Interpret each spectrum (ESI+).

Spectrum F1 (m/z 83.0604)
83.0604   55% [C4H7N2+ precursor] / 57.0533   4% / 56.0499   100% [C3H6N+ loss of HCN]
Which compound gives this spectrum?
Ion C4H7N2+, likely [M+H]+ of C4H6N2; structure open. tR 274 s.
Candidates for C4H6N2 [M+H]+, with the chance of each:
  39% Fomepizole, Cc1cn[nH]c1
  9% 4-methylimidazole, Cc1cnc[nH]1
  52% not listed

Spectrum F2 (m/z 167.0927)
167.0928   14% [C7H11N4O+ precursor] / 150.1046   7% / 126.1041   3% / 126.0858   6% / 126.0664   4% / 126.0565   3%
125.0823   100% [C5H9N4+ loss of C2H2O] / 124.0871   14% [C6H10N3+ loss of HNCO] / 123.0930   2% / 122.0728   2% / 120.9810   4% / 111.0917   11% [C6H11N2+ loss of CN2O]
110.0725   2% / 109.0760   9% [C6H9N2+ loss of CH2N2O] / 102.9702   7% / 97.0770   3% / 85.0760   4% / 84.9597   29%
84.0809   5% [C5H10N+ loss of C2HN3O] / 83.0603   5% [C4H7N2+ loss of C3H4N2O] / 82.0660   2% / 72.0811   3% / 59.0609   4%
Best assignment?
Ion C7H11N4O+, likely [M+H]+ of C7H10N4O; structure open. Likely class: Organonitrogen compounds. tR 276 s.
Candidates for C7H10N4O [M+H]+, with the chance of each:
  6% CC(=O)Nc1nc(C)nc(C)n1 (in silico)
  5% CC(=O)Nc1nnc(C)c(C)n1 (in silico)
  4% N-[6-(methylamino)pyrimidin-4-yl]acetamide, CNc1cc(NC(C)=O)ncn1
  85% not listed

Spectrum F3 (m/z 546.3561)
488.2844   7% / 487.2801   20% [C23H45NaO7P+ loss of C3H9N] / 361.2785   4% / 341.3115   4% / 185.0791   2% / 184.0734   70%
146.9819   15% [C2H5NaO4P+] / 105.1116   7% / 104.1070   100% [C5H14NO+] / 95.0865   4% [C7H11+] / 86.0965   21% [C5H12N+] / 81.0706   2% [C6H9+]
Best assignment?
Tentative: LPC 18:0 (C26H54NO7P, [M+Na]+). Compound class: lysophosphatidylcholine. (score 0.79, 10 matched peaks). tR 277 s.

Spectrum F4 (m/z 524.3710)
524.3711   10% [C26H55NO7P+ precursor] / 506.3597   4% / 185.0770   7% / 184.0735   100% [C5H15NO4P+] / 124.9999   6% [C2H6O4P+] / 105.1103   5%
104.1070   78% [C5H14NO+] / 86.0964   18% [C5H12N+] / 60.0811   5% [C3H10N+]
Best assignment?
LPC 18:0, C26H54NO7P, [M+H]+; lysophosphatidylcholine by its class-specific fragments. tR 277 s.

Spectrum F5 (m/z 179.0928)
179.0928   16% [C8H11N4O+ precursor] / 138.0862   8% / 137.0824   100% [C6H9N4+ loss of C2H2O] / 120.0558   6% [C6H6N3+ loss of C2H5NO] / 119.0492   5% / 110.0713   3%
96.0556   4% / 95.0603   26% [C5H7N2+ loss of C3H4N2O] / 68.0498   5% [C4H6N+] / 58.0655   2%
Annotation?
Ion C8H11N4O+, likely [M+H]+ of C8H10N4O; structure open. tR 278 s.

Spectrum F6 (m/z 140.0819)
140.0819   64% [C6H10N3O+ precursor] / 131.9743   8% / 123.0916   4% / 123.0747   5% / 123.0554   4% / 122.0713   56% [C6H8N3+ loss of H2O]
118.9675   6% / 116.9719   17% / 113.9638   15% / 99.0917   3% / 99.0741   5% / 99.0552   27% [C4H7N2O+ loss of C2H3N]
98.0962   3% / 98.0712   100% [C4H8N3+ loss of C2H2O] / 97.0760   6% [C5H9N2+ loss of HNCO] / 96.0806   2% / 95.0603   4% / 90.9476   3%
83.0605   3% / 82.0650   2% / 81.0448   3% / 74.0966   5% / 72.9373   6% / 72.0810   3%
71.0606   4% / 70.0654   4% / 59.0607   2% / 58.0656   3% / 58.0292   14% [C2H4NO+ loss of C4H6N2] / 57.0452   5% [C2H5N2+ loss of C4H5NO]
56.0499   3%
Annotation?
Composition C6H10N3O+; not identified further. tR 279 s.

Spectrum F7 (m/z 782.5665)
599.5006   4% / 185.0771   3% / 184.0735   100% / 146.9818   36% [C2H5NaO4P+] / 124.9999   5% / 95.0855   3%
86.0964   25% [C5H12N+] / 81.0700   2% / 60.0811   2% / 57.0703   2%
What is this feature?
Composition C42H82NNaO8P+; not identified further. tR 279 s.

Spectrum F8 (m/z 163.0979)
163.0977   95% [C8H11N4+ precursor] / 150.0675   4% / 148.0889   10% / 146.0734   6% / 140.0821   18% / 136.0870   27% [C7H10N3+ loss of HCN]
136.0773   6% / 131.9745   33% / 124.0882   10% [C6H10N3+ loss of C2HN] / 123.9653   3% / 123.0793   63% / 123.0677   15% [C5H7N4+ loss of C3H4]
123.0569   4% / 122.0713   100% [C6H8N3+ loss of C2H3N] / 121.0774   6% [C7H9N2+ loss of CH2N2] / 121.0641   17% / 120.0571   9% / 117.0546   12%
113.9637   46% / 111.0922   3% / 109.0769   5% [C6H9N2+ loss of C2H2N2] / 107.0616   8% [C6H7N2+ loss of C2H4N2] / 99.0450   8% / 98.0723   7% [C4H8N3+ loss of C4H3N]
97.0770   8% [C5H9N2+ loss of C3H2N2] / 95.0603   13% [C5H7N2+ loss of C3H4N2] / 90.9484   7% / 83.0612   20% [C4H7N2+ loss of C4H4N2] / 83.0562   3% / 83.0499   9%
83.0135   4% / 82.0526   59% / 81.0448   55% [C4H5N2+ loss of C4H6N2] / 72.9372   13% / 68.0503   8% [C4H6N+ loss of C4H5N3] / 54.0343   63% [C3H4N+]
What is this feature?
Composition C8H11N4+; not identified further. tR 282 s.

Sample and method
Organism: Mus musculus
MS platform: Q-Exactive
Study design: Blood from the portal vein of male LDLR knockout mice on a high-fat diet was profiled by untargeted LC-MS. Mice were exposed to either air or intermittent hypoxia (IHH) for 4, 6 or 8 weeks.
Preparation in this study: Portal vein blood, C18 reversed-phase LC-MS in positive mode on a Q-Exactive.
Sample metadata: method: C18 reversed-phase, positive mode, Q-Exactive; material: portal vein blood; medium: high-fat diet; time: 8 weeks; latitude and longitude as deposited: 32.84 N, 117.26 W; treatment: air (control); genotype: LDLR knockout
Data set: Mouse Blood Metabolites
